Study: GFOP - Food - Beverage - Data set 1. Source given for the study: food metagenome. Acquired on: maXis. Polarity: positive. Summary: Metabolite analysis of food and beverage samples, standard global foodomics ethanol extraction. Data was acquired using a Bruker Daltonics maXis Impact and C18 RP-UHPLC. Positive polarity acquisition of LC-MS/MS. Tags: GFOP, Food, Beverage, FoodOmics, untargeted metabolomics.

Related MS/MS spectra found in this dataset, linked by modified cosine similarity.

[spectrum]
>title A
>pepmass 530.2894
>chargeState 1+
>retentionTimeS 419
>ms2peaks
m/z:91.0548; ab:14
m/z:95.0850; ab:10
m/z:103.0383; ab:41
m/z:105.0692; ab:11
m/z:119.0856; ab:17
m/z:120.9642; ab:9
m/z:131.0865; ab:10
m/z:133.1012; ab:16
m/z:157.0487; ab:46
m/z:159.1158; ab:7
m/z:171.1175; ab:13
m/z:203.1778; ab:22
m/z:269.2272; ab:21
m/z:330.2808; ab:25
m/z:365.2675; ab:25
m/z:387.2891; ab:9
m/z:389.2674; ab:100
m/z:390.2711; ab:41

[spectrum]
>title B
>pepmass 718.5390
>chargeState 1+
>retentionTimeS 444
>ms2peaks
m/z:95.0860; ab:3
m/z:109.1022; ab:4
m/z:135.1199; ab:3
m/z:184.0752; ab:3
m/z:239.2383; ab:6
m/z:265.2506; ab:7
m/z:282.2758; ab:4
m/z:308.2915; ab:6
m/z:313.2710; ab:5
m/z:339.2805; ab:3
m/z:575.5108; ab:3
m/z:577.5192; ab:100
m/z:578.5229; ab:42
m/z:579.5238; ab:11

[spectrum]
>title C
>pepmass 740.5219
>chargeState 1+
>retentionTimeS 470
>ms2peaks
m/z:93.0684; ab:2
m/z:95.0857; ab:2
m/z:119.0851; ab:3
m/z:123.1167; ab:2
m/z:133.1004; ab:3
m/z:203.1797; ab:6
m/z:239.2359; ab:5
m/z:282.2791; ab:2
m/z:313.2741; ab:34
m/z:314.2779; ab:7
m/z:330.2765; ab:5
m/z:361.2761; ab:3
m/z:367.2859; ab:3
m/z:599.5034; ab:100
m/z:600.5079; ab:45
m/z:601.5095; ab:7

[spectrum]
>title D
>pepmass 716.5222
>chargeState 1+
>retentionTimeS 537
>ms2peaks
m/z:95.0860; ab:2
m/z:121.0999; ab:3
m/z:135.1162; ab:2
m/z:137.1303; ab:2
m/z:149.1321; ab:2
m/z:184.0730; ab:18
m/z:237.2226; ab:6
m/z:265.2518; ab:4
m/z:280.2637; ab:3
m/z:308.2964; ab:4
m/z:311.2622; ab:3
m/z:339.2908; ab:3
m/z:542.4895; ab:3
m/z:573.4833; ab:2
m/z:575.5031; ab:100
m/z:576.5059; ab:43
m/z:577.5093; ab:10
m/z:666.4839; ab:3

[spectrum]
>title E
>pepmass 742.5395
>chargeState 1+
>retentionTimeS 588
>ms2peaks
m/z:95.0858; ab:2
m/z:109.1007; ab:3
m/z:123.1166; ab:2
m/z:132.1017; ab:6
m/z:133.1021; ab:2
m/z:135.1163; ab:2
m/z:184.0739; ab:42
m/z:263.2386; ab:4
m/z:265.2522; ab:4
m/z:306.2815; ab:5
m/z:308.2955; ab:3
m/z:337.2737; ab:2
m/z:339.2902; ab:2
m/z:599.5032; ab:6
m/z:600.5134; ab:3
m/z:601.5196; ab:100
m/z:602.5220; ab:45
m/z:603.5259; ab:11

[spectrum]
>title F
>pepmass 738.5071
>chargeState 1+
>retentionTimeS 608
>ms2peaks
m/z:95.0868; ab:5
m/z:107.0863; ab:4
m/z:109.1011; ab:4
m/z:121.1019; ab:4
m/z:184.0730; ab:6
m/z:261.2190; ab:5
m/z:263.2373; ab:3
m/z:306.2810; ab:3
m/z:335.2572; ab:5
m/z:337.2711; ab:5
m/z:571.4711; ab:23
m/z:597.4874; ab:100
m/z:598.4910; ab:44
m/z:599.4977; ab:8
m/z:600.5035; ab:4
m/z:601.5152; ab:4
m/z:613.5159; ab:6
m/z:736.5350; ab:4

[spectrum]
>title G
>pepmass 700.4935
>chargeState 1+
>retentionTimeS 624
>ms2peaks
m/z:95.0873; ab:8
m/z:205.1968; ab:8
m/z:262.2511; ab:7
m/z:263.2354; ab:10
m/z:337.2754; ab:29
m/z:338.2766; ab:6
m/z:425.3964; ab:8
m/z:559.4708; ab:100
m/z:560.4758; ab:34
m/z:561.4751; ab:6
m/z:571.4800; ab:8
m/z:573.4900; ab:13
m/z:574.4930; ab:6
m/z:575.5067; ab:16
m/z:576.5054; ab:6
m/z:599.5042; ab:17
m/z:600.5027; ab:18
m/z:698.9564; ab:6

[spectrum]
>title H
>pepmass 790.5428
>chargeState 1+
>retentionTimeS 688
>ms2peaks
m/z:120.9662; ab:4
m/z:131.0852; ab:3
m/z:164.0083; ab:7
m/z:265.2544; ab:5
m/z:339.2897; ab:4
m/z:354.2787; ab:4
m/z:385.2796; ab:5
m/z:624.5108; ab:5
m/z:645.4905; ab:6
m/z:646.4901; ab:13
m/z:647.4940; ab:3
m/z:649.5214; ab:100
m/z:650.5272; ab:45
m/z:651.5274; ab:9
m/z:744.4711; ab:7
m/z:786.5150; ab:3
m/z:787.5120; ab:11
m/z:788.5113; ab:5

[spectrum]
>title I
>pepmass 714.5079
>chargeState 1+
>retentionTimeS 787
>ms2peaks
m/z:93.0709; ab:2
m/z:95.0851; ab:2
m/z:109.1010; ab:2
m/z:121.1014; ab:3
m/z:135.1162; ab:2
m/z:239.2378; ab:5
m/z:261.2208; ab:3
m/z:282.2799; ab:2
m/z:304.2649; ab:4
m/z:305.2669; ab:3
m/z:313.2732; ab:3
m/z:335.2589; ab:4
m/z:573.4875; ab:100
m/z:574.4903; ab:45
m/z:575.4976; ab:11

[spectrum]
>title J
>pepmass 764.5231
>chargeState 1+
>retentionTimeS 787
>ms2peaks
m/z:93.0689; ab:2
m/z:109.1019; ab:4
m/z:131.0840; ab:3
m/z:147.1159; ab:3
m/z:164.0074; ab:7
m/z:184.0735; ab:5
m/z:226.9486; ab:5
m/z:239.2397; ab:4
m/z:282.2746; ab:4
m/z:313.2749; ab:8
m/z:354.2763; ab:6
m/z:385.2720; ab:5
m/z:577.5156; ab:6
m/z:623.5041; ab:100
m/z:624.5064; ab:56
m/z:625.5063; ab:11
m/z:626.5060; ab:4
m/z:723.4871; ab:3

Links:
B - I: 4.0311 (+H4)
C - I: 26.0140 (+C2H2)
J - I: 50.0152 (+C4H2)
F - I: 23.9991 (+C2)
B - D: 2.0168 (+H2)
C - A: 210.2325 (+C15H30)
H - J: 26.0197 (+C2H2)
F - G: 38.0135 (+C3H2)
E - D: 26.0173 (+C2H2)

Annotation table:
I: Fragment formulas: 573.4875 C37H65O4+, 239.2378 C16H31O+. PE 34:3, C39H72NO8P, [M+H]+; phosphatidylethanolamine by its class-specific fragments.
B: phosphatidylethanolamine; PE 34:1; C39H76NO8P; [M+H]+.
C: [M+H]+ of PE 36:4, C41H74NO8P (rule-based lipid annotation). Only the total of carbons and double bonds is known.
J: Lipid: PE 38:6 (C43H74NO8P, [M+H]+).
F: Ion formula C41H73NO8P+; adduct and structure open. Likely class: Glycerophospholipids.
D: Ion formula C39H75NO8P+; adduct and structure open. Likely class: Glycerophospholipids.
A: C26H45NO8P+; most likely C26H44NO8P as [M+H]+. No structure assigned. Likely class: Glycerophospholipids.
H: Level 3: PE 40:7 | C45H76NO8P | [M+H]+. Only the total of carbons and double bonds is known.
G: Lipid: PE 33:3 (C38H70NO8P, [M+H]+).
E: Ion formula C41H77NO8P+; adduct and structure open. Likely class: Glycerophospholipids.
